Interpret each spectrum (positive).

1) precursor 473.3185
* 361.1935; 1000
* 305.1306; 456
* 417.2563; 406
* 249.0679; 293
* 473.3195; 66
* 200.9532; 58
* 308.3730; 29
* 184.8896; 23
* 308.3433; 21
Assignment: Likely formula C29H45O3P ([M+H]+, ion C29H46O3P+). Class: Benzene and substituted derivatives. Confidence 0.91. Observed at 10.5 min.
Structure candidates for C29H45O3P [M+H]+, most likely first: CC(C)(C)c1ccc(OP(C)(=O)Oc2ccc(C(C)(C)C)cc2C(C)(C)C)c(C(C)(C)C)c1: 0.25; bis(2,4-ditert-butylphenyl) methyl phosphite, COP(Oc1ccc(C(C)(C)C)cc1C(C)(C)C)Oc1ccc(C(C)(C)C)cc1C(C)(C)C: 0.14; Cc1cc(C(C)(C)C)c(OP(O)Oc2ccc(C(C)(C)C)cc2C(C)(C)C)c(C(C)(C)C)c1: 0.11; other: 0.50

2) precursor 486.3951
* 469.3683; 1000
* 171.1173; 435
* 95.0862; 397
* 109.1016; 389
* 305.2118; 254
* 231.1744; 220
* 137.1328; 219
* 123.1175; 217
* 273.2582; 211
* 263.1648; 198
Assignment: Ion formula probably C31H52NO3+. Confidence 0.83. Observed at 10.5 min.

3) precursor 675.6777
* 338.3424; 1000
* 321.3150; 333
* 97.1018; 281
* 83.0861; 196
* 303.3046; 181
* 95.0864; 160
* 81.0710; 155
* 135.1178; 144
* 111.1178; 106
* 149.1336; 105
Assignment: Composition C44H87N2O2+; not identified further. Class: Fatty Acyls. Confidence 0.99. Observed at 10.5 min.

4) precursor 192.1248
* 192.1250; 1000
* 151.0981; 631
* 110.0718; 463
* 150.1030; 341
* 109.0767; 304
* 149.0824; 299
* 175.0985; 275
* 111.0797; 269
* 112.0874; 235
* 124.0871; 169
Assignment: Composition C9H14N5+; not identified further. Confidence 1.00. Observed at 10.7 min.

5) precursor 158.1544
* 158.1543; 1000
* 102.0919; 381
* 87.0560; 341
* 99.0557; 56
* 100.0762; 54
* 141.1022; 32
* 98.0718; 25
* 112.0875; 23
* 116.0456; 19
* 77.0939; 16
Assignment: Likely formula C9H19NO ([M+H]+, ion C9H20NO+). Confidence 0.94. Observed at 10.8 min.

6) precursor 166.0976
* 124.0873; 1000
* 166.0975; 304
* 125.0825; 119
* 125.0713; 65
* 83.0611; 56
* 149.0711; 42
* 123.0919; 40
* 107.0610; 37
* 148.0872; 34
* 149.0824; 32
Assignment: Likely formula C8H11N3O ([M+H]+, ion C8H12N3O+). Confidence 0.88. Observed at 10.9 min.
Structure candidates for C8H11N3O [M+H]+, most likely first: N-(2,5-dimethylpyrimidin-4-yl)acetamide, CC(=O)Nc1nc(C)ncc1C (in silico): 0.09; CC(=O)Nc1cnc(C)nc1C (in silico): 0.04; CC(=O)Nc1nc(C)cnc1C (in silico): 0.04; other: 0.83

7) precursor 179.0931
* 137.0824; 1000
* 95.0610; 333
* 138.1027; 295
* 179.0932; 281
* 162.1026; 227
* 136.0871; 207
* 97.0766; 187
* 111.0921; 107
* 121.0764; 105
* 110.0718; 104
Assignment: Composition C8H11N4O+; not identified further. Confidence 0.96. Observed at 11.0 min.

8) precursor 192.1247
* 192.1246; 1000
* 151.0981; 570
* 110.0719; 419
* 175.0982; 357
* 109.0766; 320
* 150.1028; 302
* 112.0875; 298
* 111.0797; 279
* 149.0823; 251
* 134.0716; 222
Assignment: Composition C9H14N5+; not identified further. Confidence 1.00. Observed at 11.1 min.

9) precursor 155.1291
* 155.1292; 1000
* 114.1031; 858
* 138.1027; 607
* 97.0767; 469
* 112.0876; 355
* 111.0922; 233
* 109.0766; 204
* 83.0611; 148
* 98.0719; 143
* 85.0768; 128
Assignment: Composition C7H15N4+; not identified further. Confidence 1.00. Observed at 11.2 min.

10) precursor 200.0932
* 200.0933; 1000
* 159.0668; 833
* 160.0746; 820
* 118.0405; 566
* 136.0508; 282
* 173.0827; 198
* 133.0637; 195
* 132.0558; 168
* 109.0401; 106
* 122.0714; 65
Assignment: Composition C10H10N5+; not identified further. Confidence 0.93. Observed at 11.4 min.

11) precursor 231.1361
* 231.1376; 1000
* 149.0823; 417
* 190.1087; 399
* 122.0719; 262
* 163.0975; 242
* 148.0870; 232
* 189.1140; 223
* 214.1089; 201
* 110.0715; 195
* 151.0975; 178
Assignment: Composition C11H15N6+; not identified further. Another ion of the same compound would help confirm this. Confidence 0.96. Observed at 11.4 min.

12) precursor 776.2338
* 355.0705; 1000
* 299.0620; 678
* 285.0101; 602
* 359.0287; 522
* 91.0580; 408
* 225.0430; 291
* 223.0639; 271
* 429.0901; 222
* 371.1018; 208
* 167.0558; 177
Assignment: Not annotated. Observed at 11.4 min.

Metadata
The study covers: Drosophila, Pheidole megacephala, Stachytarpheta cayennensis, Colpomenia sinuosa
Mass spectrometer: Q Exactive
Latitude and longitude as deposited: 21.64 N, 158.06 W
Extract: methanol-water (7:3)
Method: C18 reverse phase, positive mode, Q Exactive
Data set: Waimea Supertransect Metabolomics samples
